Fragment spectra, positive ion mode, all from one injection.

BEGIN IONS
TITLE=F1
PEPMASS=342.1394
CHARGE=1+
163.060 101 C6H11O5+
145.050 745 C6H9O4+
127.039 882 C6H7O3+
109.028 48 C6H5O2+
99.044 66 C5H7O2+
97.028 233 C5H5O2+
85.028 999 C4H5O2+
69.034 155 C4H5O+
57.034 33
55.018 38
END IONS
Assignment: Likely formula C12H20O10 ([M+NH4]+, ion C12H24NO10+). Estimated probability 1.00. RT = 0.3 min.
Possible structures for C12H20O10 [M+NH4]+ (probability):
  bis-fructose 2',1:2,1'-dianhydride, OCC1OC2(COC3(CO2)OC(CO)C(O)C3O)C(O)C1O (0.11)
  OCC1OC(O)C(O)C(O)C1OC1OC2COC(C2O)C1O (0.10)
  OCC1OC2OCC3(OCC(O)C(O)C3O)OC2C(O)C1O (0.10)
  OCC1OC2OC3C(OC(CO)C(O)C3O)OC2C(O)C1O (0.10)
  OCC1OC2OCC3(OC(CO)C(O)C3O)OC2C(O)C1O (0.09)
  other (0.50)

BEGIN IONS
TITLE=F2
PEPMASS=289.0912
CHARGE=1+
223.060 98 C11H11O5+ (CH6O3 lost)
145.049 52 C6H9O4+
127.039 999 C6H7O3+
109.028 287 C6H5O2+
99.044 190 C5H7O2+
97.028 308 C5H5O2+
85.028 207 C4H5O2+
81.034 230 C5H5O+
71.049 51 C4H7O+
69.034 114 C4H5O+
END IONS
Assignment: The ion is C12H17O8+. Estimated probability 1.00. RT = 0.3 min

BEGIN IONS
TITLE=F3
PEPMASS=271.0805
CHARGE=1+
271.081 310 precursor
241.071 596 C11H13O6+ (CH2O lost)
181.049 308 C9H9O4+ (C3H6O3 lost)
127.039 999 C6H7O3+
109.028 804 C6H5O2+
99.044 570 C5H7O2+
97.028 944 C5H5O2+
85.028 474 C4H5O2+
81.034 602 C5H5O+
69.034 559 C4H5O+
END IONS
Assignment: The ion is C12H15O7+. Estimated probability 0.99. RT = 0.3 min

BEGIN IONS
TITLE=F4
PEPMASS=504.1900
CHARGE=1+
289.091 55
271.081 53 C12H15O7+
223.060 50 C11H11O5+
163.060 101 C6H11O5+
145.049 848 C6H9O4+
127.039 863 C6H7O3+
99.044 58 C5H7O2+
97.028 261 C5H5O2+
85.028 999 C4H5O2+
69.034 137 C4H5O+
END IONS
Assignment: Likely formula C18H30O15 ([M+NH4]+, ion C18H34NO15+). Class: Organooxygen compounds. Estimated probability 0.99. RT = 0.3 min

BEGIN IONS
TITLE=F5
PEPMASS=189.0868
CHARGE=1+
189.088 128 precursor
171.063 190
143.081 52 C6H11N2O2+ (CH2O2 lost)
132.065 34
114.055 34
102.055 999 C4H8NO2+ (C3H5NO2 lost)
84.044 36
70.065 43 C4H8N+
58.066 97 C3H8N+
56.050 191 C3H6N+
END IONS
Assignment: The ion is C7H13N2O4+. Class: Carboxylic acids and derivatives. Possibly formed in the source. Estimated probability 1.00. RT = 0.4 min

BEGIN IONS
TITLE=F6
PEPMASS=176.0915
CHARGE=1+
176.092 999 precursor
158.081 193 C7H12NO3+ (H2O lost)
148.097 88
131.081 43
128.071 83 C6H10NO2+ (CH4O2 lost)
116.071 275 C5H10NO2+ (C2H4O2 lost)
102.055 588 C4H8NO2+ (C3H6O2 lost)
86.060 77 C4H8NO+ (C3H6O3 lost)
72.045 96
56.050 190 C3H6N+
END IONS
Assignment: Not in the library, but it fragments like a known compound (CC(NC(C)C(O)O)C(=O)O) offset by +12.0000 = +C. That gives C7H13NO4 ([M+H]+). The link is tentative. RT = 0.4 min

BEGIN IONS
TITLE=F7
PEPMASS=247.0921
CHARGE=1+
247.094 104 precursor
230.102 135
174.112 107
160.060 999 C6H10NO4+ (C3H5NO2 lost)
132.065 840 C5H10NO3+
116.071 87 C5H10NO2+
114.055 159 C5H8NO2+
102.055 146 C4H8NO2+
86.060 121 C4H8NO+
85.028 172 C4H5O2+
END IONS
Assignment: The ion is C9H15N2O6+. Class: Carboxylic acids and derivatives. Estimated probability 1.00. RT = 0.4 min.
Possible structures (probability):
  O=C(O)CN(CO)CCN(CC(=O)O)CC(=O)O as [M+H-H2O]+ (0.17)
  C=[N+](CCN(CC(=O)O)CC(=O)O)CC(=O)O as [M]+ (0.06)
  other (0.77)

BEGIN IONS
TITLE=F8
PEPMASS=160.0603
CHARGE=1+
160.060 221 precursor
132.065 999 C5H10NO3+ (CO lost)
129.066 158
116.070 215 C5H10NO2+ (CO2 lost)
114.055 353 C5H8NO2+ (CH2O2 lost)
102.055 183 C4H8NO2+ (C2H2O2 lost)
88.039 271 C3H6NO2+ (C3H4O2 lost)
86.060 459 C4H8NO+ (C2H2O3 lost)
74.060 197 C3H8NO+ (C3H2O3 lost)
60.045 152 C2H6NO+
END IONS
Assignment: The ion is C6H10NO4+. Possibly formed in the source. Estimated probability 0.98. RT = 0.4 min

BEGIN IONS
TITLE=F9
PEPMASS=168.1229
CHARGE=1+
151.097 420 C6H15O4+ (NH3 lost)
133.086 103
107.070 47 C4H11O3+ (C2H7NO lost)
89.060 999 C4H9O2+ (C2H9NO2 lost)
84.960 20
END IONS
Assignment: Likely formula C6H14O4 ([M+NH4]+, ion C6H18NO4+). Class: Organooxygen compounds. Estimated probability 0.96. RT = 0.4 min.
Possible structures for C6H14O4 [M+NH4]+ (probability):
  Triethylene glycol, OCCOCCOCCO (0.54)
  other (0.46)

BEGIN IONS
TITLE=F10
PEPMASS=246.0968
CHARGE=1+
246.097 966 precursor
228.087 199 C10H14NO5+ (H2O lost)
160.060 143 C6H10NO4+ (C4H6O2 lost)
154.050 239 C7H8NO3+ (C3H8O3 lost)
142.050 440 C6H8NO3+
132.065 999 C5H10NO3+
124.039 421 C6H6NO2+
104.070 185 C4H10NO2+
96.044 233 C5H6NO+
57.034 127 C3H5O+
END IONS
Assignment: The ion is C10H16NO6+. Estimated probability 0.99. RT = 0.4 min

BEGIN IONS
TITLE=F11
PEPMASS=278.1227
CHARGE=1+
278.123 106 precursor
260.113 38
246.097 80 C10H16NO6+ (CH4O lost)
174.076 34
132.065 999 C5H10NO3+
125.023 38
122.081 115 C4H12NO3+
104.071 134 C4H10NO2+
97.028 124 C5H5O2+
57.034 35
END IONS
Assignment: The ion is C11H20NO7+. Estimated probability 0.99. RT = 0.4 min

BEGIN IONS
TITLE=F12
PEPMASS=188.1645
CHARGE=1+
188.165 999 precursor
106.086 688 C4H12NO2+ (C6H10 lost)
102.055 20
88.076 244 C4H10NO+
83.086 81 C6H11+
70.065 59 C4H8N+
55.055 31 C4H7+
END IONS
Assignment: Likely formula C10H21NO2 ([M+H]+, ion C10H22NO2+). Class: Organonitrogen compounds. Estimated probability 0.99. RT = 0.5 min.
Possible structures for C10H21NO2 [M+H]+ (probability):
  Cyclohexyldiethanolamine, OCCN(CCO)C1CCCCC1 (0.39)
  other (0.61)

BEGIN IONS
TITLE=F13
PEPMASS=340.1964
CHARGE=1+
340.197 826 precursor
206.139 217 C9H20NO4+
162.113 250 C7H16NO3+
146.081 999 C6H12NO3+
128.071 412 C6H10NO2+
100.076 230 C5H10NO+
98.060 231 C5H8NO+
89.060 106 C4H9O2+
87.044 81 C4H7O2+
82.065 66 C5H8N+
END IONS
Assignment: The ion is C14H30NO8+. Estimated probability 0.97. RT = 0.6 min

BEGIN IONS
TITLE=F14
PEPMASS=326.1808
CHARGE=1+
190.107 231 C8H16NO4+
174.113 609 C8H16NO3+
128.071 999 C6H10NO2+
127.039 320 C6H7O3+
100.076 165 C5H10NO+
89.060 605 C4H9O2+
87.044 625 C4H7O2+
86.060 501 C4H8NO+
85.029 350 C4H5O2+
73.029 177 C3H5O2+
END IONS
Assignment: Likely formula C13H27NO8 ([M+H]+, ion C13H28NO8+). Estimated probability 0.79. RT = 0.6 min

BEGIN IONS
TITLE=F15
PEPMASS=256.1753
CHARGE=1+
239.148 76 C10H23O6+ (NH3 lost)
193.107 88 C8H17O5+ (C2H9NO lost)
189.076 94
175.097 897 C8H15O4+ (C2H11NO2 lost)
133.086 92
119.070 77 C5H11O3+
103.039 452 C4H7O3+
99.044 88 C5H7O2+
89.060 202 C4H9O2+
87.044 999 C4H7O2+
END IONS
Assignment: Likely formula C10H22O6 ([M+NH4]+, ion C10H26NO6+). Estimated probability 0.94. RT = 0.7 min

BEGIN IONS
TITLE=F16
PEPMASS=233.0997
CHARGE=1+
233.100 972 precursor
216.092 30
215.089 999 C8H16NaO5+ (H2O lost)
200.044 25
191.039 25
111.968 29
87.044 39
85.029 142 C4H5O2+
84.960 50
73.029 24
END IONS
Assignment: Likely formula C8H18O6 ([M+Na]+, ion C8H18NaO6+). Estimated probability 0.97. RT = 0.7 min

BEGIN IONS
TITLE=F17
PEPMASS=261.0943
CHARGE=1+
261.095 545 precursor
243.084 117 C9H16NaO6+ (H2O lost)
230.071 45
229.068 999 C8H14NaO6+ (CH4O lost)
228.087 52
172.943 38
133.069 29
132.066 195
124.040 31
104.071 55
END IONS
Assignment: Likely formula C9H18O7 ([M+Na]+, ion C9H18NaO7+). Estimated probability 0.98. RT = 0.7 min

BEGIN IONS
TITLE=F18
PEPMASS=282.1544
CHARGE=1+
219.123 48 C10H19O5+ (CH5NO2 lost)
201.112 94 C10H17O4+ (CH7NO3 lost)
151.096 125 C6H15O4+
133.086 482
131.070 161 C6H11O3+
99.044 108 C5H7O2+
89.060 999 C4H9O2+
87.044 740 C4H7O2+
73.029 105 C3H5O2+
69.034 51 C4H5O+
END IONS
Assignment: Likely formula C11H20O7 ([M+NH4]+, ion C11H24NO7+). Estimated probability 0.90. RT = 0.8 min.
Possible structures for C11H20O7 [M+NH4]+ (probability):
  C=C(OCCOCCOCCOCCO)C(=O)O (0.16)
  OCCOCCOCCOCCOC1OC2OC12 (0.03)
  CC(=O)C(=O)OCCOCCOCCOCCO (in silico) (0.03)
  other (0.78)

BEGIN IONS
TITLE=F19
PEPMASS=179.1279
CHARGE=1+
143.107 140 C8H15O2+ (2 H2O lost)
131.107 202 C7H15O2+ (CH4O2 lost)
127.039 125
99.080 599 C6H11O+ (C2H8O3 lost)
85.029 142 C4H5O2+ (C4H14O2 lost)
81.070 556 C6H9+ (C2H10O4 lost)
73.029 433 C3H5O2+
71.049 96 C4H7O+
69.070 999 C5H9+
57.034 113 C3H5O+
END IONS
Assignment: The ion is C8H19O4+. Estimated probability 1.00. RT = 0.8 min

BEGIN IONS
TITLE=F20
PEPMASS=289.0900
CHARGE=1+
289.089 999 precursor
245.063 59
231.084 53
127.039 594 C6H7O3+
109.028 126 C6H5O2+
99.044 74
97.028 38 C5H5O2+
85.028 49 C4H5O2+
81.034 52 C5H5O+
71.049 19
END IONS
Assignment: C12H16O8, [M+H]+: 2-methyl-3-[(2S,3R,4S,5S,6R)-3,4,5-trihydroxy-6-(hydroxymethyl)oxan-2-yl]oxypyran-4-one or an isomer (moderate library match). Cc1occc(=O)c1OC1OC(CO)C(O)C(O)C1O. (Organic oxygen compounds / Organooxygen compounds). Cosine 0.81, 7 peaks. RT = 0.8 min

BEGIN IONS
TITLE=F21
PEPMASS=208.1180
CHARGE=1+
191.092 257 C8H15O5+ (NH3 lost)
173.081 480 C8H13O4+ (H2O + NH3 lost)
163.097 845 C7H15O4+ (CH3NO lost)
103.075 161 C5H11O2+
101.023 195 C4H5O3+
89.060 349 C4H9O2+
87.044 999 C4H7O2+
84.960 165
77.060 152 C3H9O2+
59.050 237 C3H7O+
END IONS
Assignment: The ion is C8H18NO5+. Estimated probability 0.99. RT = 0.9 min

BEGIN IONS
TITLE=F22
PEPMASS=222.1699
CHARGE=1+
205.107 29
194.011 20
133.086 31
117.055 49 C5H9O3+
115.075 20
99.044 999 C5H7O2+
89.060 130 C4H9O2+
73.029 124 C3H5O2+
55.018 37
END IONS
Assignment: Likely formula C10H20O4 ([M+NH4]+, ion C10H24NO4+). Estimated probability 0.94. RT = 1.0 min

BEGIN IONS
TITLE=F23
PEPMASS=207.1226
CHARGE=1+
133.086 178
131.070 207 C6H11O3+ (C3H8O2 lost)
121.086 184 C5H13O3+ (C4H6O2 lost)
103.075 181 C5H11O2+
99.044 231 C5H7O2+
89.060 753 C4H9O2+
87.044 999 C4H7O2+
84.960 280
73.029 245 C3H5O2+
59.050 360 C3H7O+
END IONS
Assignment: The ion is C9H19O5+. Estimated probability 1.00. RT = 1.0 min

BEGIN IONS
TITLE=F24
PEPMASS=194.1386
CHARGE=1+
177.112 72 C8H17O4+ (NH3 lost)
135.044 83
133.086 38
117.055 21
116.079 35
115.075 999 C6H11O2+ (C2H9NO2 lost)
89.060 187 C4H9O2+
73.029 280 C3H5O2+
71.049 25
58.066 27
END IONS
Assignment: The ion is C8H20NO4+. Estimated probability 1.00. RT = 1.0 min

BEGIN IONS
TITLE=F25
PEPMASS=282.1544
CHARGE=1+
247.118 77 C11H19O6+ (H2O + NH3 lost)
219.123 65 C10H19O5+ (CH5NO2 lost)
159.065 36
133.086 428
131.070 86 C6H11O3+
115.039 77 C5H7O3+
99.044 249 C5H7O2+
89.060 999 C4H9O2+
87.044 605 C4H7O2+
73.029 115 C3H5O2+
END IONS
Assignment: Likely formula C11H20O7 ([M+NH4]+, ion C11H24NO7+). Estimated probability 0.90. RT = 1.1 min.
Possible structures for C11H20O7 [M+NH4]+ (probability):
  C=C(OCCOCCOCCOCCO)C(=O)O (0.16)
  OCCOCCOCCOCCOC1OC2OC12 (0.03)
  CC(=O)C(=O)OCCOCCOCCOCCO (in silico) (0.03)
  other (0.78)

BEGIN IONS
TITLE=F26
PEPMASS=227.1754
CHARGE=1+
227.175 372 precursor
209.165 268 C12H21N2O+ (H2O lost)
209.139 100
133.086 71
103.075 236 C5H11O2+
100.112 999 C6H14N+
89.060 129
83.086 41 C6H11+
59.050 157 C3H7O+
55.055 32
END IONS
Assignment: The ion is C12H23N2O2+. Estimated probability 0.99. RT = 1.3 min

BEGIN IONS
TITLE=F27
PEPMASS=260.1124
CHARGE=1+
260.113 999 precursor
168.066 200 C8H10NO3+ (C3H8O3 lost)
156.065 355 C7H10NO3+
138.055 161 C7H8NO2+
136.039 155 C7H6NO2+
132.065 343 C5H10NO3+
124.039 307 C6H6NO2+
113.023 187 C5H5O3+
97.028 128 C5H5O2+
96.044 433 C5H6NO+
END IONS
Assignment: The ion is C11H18NO6+. Estimated probability 0.95. RT = 1.3 min

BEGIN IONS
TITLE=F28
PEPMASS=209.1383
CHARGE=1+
209.138 55 precursor
147.102 40
133.086 164
121.086 23
104.079 20
103.075 858 C5H11O2+
89.060 566 C4H9O2+
59.050 999 C3H7O+
END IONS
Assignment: The ion is C9H21O5+. Class: Organooxygen compounds. Estimated probability 1.00. RT = 1.3 min

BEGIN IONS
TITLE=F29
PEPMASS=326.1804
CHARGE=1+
175.096 231 C8H15O4+
145.050 314 C6H9O4+
133.086 527
127.039 817 C6H7O3+
99.044 251 C5H7O2+
97.028 285 C5H5O2+
89.060 999 C4H9O2+
87.044 849 C4H7O2+
85.028 935 C4H5O2+
69.034 429 C4H5O+
END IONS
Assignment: Likely formula C13H24O8 ([M+NH4]+, ion C13H28NO8+). Estimated probability 0.94. RT = 1.4 min

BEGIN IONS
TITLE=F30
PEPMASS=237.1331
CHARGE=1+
175.097 356 C8H15O4+ (C2H6O2 lost)
151.097 48 C6H15O4+ (C4H6O2 lost)
131.070 63 C6H11O3+
129.091 79 C7H13O2+
127.076 62 C7H11O2+
117.091 75 C6H13O2+
99.044 70 C5H7O2+
89.060 123 C4H9O2+
87.044 999 C4H7O2+
73.029 82 C3H5O2+
END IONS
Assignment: Likely formula C10H20O6 ([M+H]+, ion C10H21O6+). Estimated probability 0.98. RT = 1.4 min.
Possible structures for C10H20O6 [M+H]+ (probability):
  OCCOC=COCCOCCOCCO (0.08)
  1,4,7,10,13-pentaoxacyclopentadecan-2-ol, OC1COCCOCCOCCOCCO1 (0.04)
  other (0.88)

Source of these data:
Source given for the study: environmental samples
MS platform: Q Exactive
Preparation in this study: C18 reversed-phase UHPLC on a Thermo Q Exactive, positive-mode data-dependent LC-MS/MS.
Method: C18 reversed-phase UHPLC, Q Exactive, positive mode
Study: EMP 500 Metabolomics
Tags: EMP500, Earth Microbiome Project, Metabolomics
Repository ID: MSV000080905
